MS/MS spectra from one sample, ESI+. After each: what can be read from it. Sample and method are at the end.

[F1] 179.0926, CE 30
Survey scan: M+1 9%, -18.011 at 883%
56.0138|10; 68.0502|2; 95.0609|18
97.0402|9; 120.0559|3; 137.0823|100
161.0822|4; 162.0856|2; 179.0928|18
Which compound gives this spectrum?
Ion formula C8H11N4O+; adduct and structure open. (p = 1.00). tR 23.8 min.
Fragment ions: 179.0928: C8H11N4O+ precursor | 161.0822: C8H9N4+ loss of H2O | 137.0823: C6H9N4+ loss of C2H2O | 97.0402: C4H5N2O+ loss of C4H6N2 | 95.0609: C5H7N2+ loss of C3H4N2O | 56.0138: C2H2NO+

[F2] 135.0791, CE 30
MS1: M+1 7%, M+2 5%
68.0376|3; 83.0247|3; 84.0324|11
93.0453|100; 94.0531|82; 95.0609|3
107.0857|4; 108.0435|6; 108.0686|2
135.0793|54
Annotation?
No confident match or formula. tR 23.8 min.

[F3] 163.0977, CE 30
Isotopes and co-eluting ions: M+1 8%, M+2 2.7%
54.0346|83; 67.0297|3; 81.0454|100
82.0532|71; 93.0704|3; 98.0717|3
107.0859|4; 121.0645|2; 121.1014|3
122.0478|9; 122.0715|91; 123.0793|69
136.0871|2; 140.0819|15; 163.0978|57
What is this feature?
Ion formula C8H11N4+; adduct and structure open. (p = 1.00). tR 23.8 min.
Fragment ions: 163.0978: C8H11N4+ precursor | 123.0793: C6H9N3+• | 122.0715: C6H8N3+ loss of C2H3N | 81.0454: C4H5N2+ loss of C4H6N2 | 54.0346: C3H4N+

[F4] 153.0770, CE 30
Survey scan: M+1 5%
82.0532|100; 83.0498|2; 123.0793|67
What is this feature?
C6H9N4O+; most likely C6H8N4O as [M+H]+. No structure assigned. (p = 0.83). tR 23.9 min.
Candidates for C6H8N4O [M+H]+, with the chance of each: 2-methyl-5-(nitrosomethyl)pyrimidin-4-amine, Cc1ncc(CN=O)c(N)n1, p=0.08 | N-(2,6-dimethylpyrimidin-4-yl)nitrous amide, Cc1cc(NN=O)nc(C)n1, p=0.04 | not listed, p=0.88

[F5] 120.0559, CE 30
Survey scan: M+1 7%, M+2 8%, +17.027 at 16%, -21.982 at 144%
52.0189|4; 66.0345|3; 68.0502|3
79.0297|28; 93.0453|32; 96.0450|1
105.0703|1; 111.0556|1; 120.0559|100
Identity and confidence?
Ion formula C6H6N3+; adduct and structure open. (p = 1.00). tR 23.8 min.
Fragment ions: 120.0559: C6H6N3+ precursor | 93.0453: C5H5N2+ loss of HCN | 79.0297: C4H3N2+ loss of C2H3N | 66.0345: C4H4N+ loss of C2H2N2 | 52.0189: C3H2N+ loss of C3H4N2

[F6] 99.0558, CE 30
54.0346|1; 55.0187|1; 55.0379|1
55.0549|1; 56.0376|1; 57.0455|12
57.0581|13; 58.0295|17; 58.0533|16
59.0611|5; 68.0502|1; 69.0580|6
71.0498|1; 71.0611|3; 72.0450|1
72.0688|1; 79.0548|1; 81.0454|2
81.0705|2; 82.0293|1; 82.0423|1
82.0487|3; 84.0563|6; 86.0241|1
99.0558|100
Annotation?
Ion formula C4H7N2O+; adduct and structure open. Possibly formed in the source. (p = 0.91). tR 23.8 min.
Fragment ions: 99.0558: C4H7N2O+ precursor | 82.0293: C4H4NO+ loss of NH3 | 81.0454: C4H5N2+ loss of H2O | 72.0450: C3H6NO+ loss of HCN | 71.0611: C3H7N2+ loss of CO | 58.0295: C2H4NO+ loss of C2H3N | 57.0455: C2H5N2+ loss of C2H2O | 54.0346: C3H4N+ loss of CH3NO

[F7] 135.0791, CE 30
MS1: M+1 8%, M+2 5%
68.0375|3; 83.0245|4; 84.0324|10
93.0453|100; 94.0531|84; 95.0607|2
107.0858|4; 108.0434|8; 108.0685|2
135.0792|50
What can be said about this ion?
Not annotated. tR 23.8 min.

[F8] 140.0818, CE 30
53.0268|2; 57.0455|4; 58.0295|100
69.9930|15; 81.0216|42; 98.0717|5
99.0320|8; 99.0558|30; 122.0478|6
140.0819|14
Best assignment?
Ion formula C6H10N3O+; adduct and structure open. (p = 0.99). tR 23.8 min.
Fragment ions: 140.0819: C6H10N3O+ precursor | 99.0558: C4H7N2O+ loss of C2H3N | 98.0717: C4H8N3+ loss of C2H2O | 81.0216: C4H3NO+• | 58.0295: C2H4NO+ loss of C4H6N2 | 57.0455: C2H5N2+ loss of C4H5NO

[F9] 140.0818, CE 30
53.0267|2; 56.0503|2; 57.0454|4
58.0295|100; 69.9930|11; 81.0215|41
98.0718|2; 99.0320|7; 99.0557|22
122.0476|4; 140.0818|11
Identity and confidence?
Ion formula C6H10N3O+; adduct and structure open. (p = 0.99). tR 23.8 min.
Fragment ions: 140.0818: C6H10N3O+ precursor | 99.0557: C4H7N2O+ loss of C2H3N | 81.0215: C4H3NO+• | 58.0295: C2H4NO+ loss of C4H6N2
Candidates for C6H9N3O [M+H]+, with the chance of each: 2-methoxy-4,6-dimethyl-1,3,5-triazine, COc1nc(C)nc(C)n1, p=0.11 | not listed, p=0.89

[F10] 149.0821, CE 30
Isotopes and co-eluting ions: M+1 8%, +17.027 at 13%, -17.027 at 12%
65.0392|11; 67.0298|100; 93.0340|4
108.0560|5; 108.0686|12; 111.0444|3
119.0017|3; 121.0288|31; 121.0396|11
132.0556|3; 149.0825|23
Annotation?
Ion formula C7H9N4+; adduct and structure open. (p = 0.98). tR 23.8 min.
Fragment ions: 149.0825: C7H9N4+ precursor | 108.0686: C6H8N2+• | 108.0560: C5H6N3+ loss of C2H3N | 67.0298: C3H3N2+ loss of C4H6N2 | 65.0392: C5H5+ loss of C2H4N4
Candidates for C7H8N4 [M+H]+, with the chance of each: (2,6-dimethylpyrimidin-4-yl)cyanamide, Cc1cc(NC#N)nc(C)n1, p=0.40 | 5,7-dimethyl-[1,2,4]triazolo[1,5-a]pyrimidine, Cc1cc(C)n2ncnc2n1, p=0.08 | (4,6-Dimethylpyrimidin-2-yl)cyanamide, Cc1cc(C)nc(NC#N)n1, p=0.06 | not listed, p=0.46

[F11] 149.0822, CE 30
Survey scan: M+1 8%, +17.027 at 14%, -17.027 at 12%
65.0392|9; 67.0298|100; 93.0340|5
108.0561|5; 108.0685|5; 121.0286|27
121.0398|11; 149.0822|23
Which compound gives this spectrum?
Ion formula C7H9N4+; adduct and structure open. (p = 0.98). tR 23.8 min.
Fragment ions: 149.0822: C7H9N4+ precursor | 108.0561: C5H6N3+ loss of C2H3N | 67.0298: C3H3N2+ loss of C4H6N2 | 65.0392: C5H5+ loss of C2H4N4

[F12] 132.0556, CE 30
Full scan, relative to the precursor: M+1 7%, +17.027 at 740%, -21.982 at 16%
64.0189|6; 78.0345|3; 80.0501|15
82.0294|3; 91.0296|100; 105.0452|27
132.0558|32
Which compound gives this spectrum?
Ion formula C7H6N3+; adduct and structure open. (p = 1.00). tR 23.8 min.
Fragment ions: 132.0558: C7H6N3+ precursor | 105.0452: C6H5N2+ loss of HCN | 91.0296: C5H3N2+ loss of C2H3N | 64.0189: C4H2N+ loss of C3H4N2

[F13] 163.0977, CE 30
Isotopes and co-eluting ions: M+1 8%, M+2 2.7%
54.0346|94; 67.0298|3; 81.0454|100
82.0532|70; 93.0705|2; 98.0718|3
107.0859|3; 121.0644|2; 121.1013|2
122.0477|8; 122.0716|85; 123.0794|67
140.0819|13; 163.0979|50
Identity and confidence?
Ion formula C8H11N4+; adduct and structure open. (p = 1.00). tR 23.8 min.
Fragment ions: 163.0979: C8H11N4+ precursor | 123.0794: C6H9N3+• | 122.0716: C6H8N3+ loss of C2H3N | 81.0454: C4H5N2+ loss of C4H6N2 | 54.0346: C3H4N+

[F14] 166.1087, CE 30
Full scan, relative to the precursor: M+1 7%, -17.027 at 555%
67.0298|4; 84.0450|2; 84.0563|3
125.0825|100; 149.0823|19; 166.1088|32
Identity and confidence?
Ion formula C7H12N5+; adduct and structure open. (p = 1.00). tR 23.8 min.
Fragment ions: 166.1088: C7H12N5+ precursor | 149.0823: C7H9N4+ loss of NH3 | 125.0825: C5H9N4+ loss of C2H3N

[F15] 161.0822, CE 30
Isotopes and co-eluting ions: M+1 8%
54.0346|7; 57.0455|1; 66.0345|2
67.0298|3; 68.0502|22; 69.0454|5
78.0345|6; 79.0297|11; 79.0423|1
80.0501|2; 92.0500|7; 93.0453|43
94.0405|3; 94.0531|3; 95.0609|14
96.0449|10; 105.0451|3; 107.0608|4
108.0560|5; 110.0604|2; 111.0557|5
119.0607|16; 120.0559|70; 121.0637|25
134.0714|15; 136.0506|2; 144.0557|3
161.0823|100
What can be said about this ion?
Ion formula C8H9N4+; adduct and structure open. (p = 1.00). tR 23.8 min.
Fragment ions: 161.0823: C8H9N4+ precursor | 134.0714: C7H8N3+ loss of HCN | 121.0637: C6H7N3+• | 120.0559: C6H6N3+ loss of C2H3N | 119.0607: C7H7N2+ loss of CH2N2 | 108.0560: C5H6N3+ loss of C3H3N | 107.0608: C6H7N2+ loss of C2H2N2 | 105.0451: C6H5N2+ loss of C2H4N2 | 95.0609: C5H7N2+ loss of C3H2N2 | 93.0453: C5H5N2+ loss of C3H4N2 | 92.0500: C6H6N+ loss of C2H3N3 | 79.0297: C4H3N2+ loss of C4H6N2 | 78.0345: C5H4N+ loss of C3H5N3 | 69.0454: C3H5N2+ loss of C5H4N2 | 68.0502: C4H6N+ loss of C4H3N3 | 67.0298: C3H3N2+ loss of C5H6N2 | 54.0346: C3H4N+

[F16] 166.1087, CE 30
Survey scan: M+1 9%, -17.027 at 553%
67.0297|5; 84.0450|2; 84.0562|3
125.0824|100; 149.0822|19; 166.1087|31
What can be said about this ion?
Ion formula C7H12N5+; adduct and structure open. (p = 1.00). tR 23.8 min.
Fragment ions: 166.1087: C7H12N5+ precursor | 149.0822: C7H9N4+ loss of NH3 | 125.0824: C5H9N4+ loss of C2H3N | 67.0297: C3H3N2+ loss of C4H9N3

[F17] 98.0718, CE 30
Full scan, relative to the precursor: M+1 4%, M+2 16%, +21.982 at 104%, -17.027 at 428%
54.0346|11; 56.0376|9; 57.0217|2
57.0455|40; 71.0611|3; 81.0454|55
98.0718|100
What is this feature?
Ion formula C4H8N3+; adduct and structure open. (p = 1.00). tR 23.8 min.
Fragment ions: 98.0718: C4H8N3+ precursor | 81.0454: C4H5N2+ loss of NH3 | 71.0611: C3H7N2+ loss of HCN | 57.0455: C2H5N2+ loss of C2H3N | 54.0346: C3H4N+ loss of CH4N2

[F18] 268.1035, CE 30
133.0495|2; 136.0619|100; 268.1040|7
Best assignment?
Ion formula C10H14N5O4+; adduct and structure open. (p = 1.00). tR 23.8 min.
Fragment ions: 268.1040: C10H14N5O4+ precursor | 136.0619: C5H6N5+
Candidates for C10H13N5O4 [M+H]+, with the chance of each: Adenosine, Nc1ncnc2c1ncn2C1OC(CO)C(O)C1O, p=0.27 | 2-(6-aminopurin-9-yl)-5-methoxyoxolane-3,4-diol, COC1OC(n2cnc3c(N)ncnc32)C(O)C1O, p=0.06 | 2-(hydroxymethyl)-5-(2-imino-1H-purin-9-yl)oxolane-3,4-diol, N=c1nc2c(c[nH]1)ncn2C1OC(CO)C(O)C1O, p=0.05 | not listed, p=0.62

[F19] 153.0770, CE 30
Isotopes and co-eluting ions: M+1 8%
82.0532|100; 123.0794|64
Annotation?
C6H9N4O+; most likely C6H8N4O as [M+H]+. No structure assigned. (p = 0.83). tR 23.8 min.
Candidates for C6H8N4O [M+H]+, with the chance of each: 2-methyl-5-(nitrosomethyl)pyrimidin-4-amine, Cc1ncc(CN=O)c(N)n1, p=0.08 | N-(2,6-dimethylpyrimidin-4-yl)nitrous amide, Cc1cc(NN=O)nc(C)n1, p=0.04 | not listed, p=0.88

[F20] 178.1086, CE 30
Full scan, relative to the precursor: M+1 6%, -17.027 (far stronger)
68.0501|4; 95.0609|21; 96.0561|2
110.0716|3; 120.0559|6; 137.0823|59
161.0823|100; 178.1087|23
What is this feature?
Ion formula C8H12N5+; adduct and structure open. (p = 1.00). tR 23.8 min.
Fragment ions: 178.1087: C8H12N5+ precursor | 161.0823: C8H9N4+ loss of NH3 | 137.0823: C6H9N4+ loss of C2H3N | 120.0559: C6H6N3+ loss of C2H6N2 | 95.0609: C5H7N2+ loss of C3H5N3 | 68.0501: C4H6N+

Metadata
Source: Mus musculus
Instrument: Thermo Q Exactive HF-X Orbitrap
Treatment: fasting 18 h
Genotype: hepatic Pptc7 knockout
Method: HILIC positive mode
Extract: acetonitrile/methanol/water 4/4/2
Material: Liver
Title: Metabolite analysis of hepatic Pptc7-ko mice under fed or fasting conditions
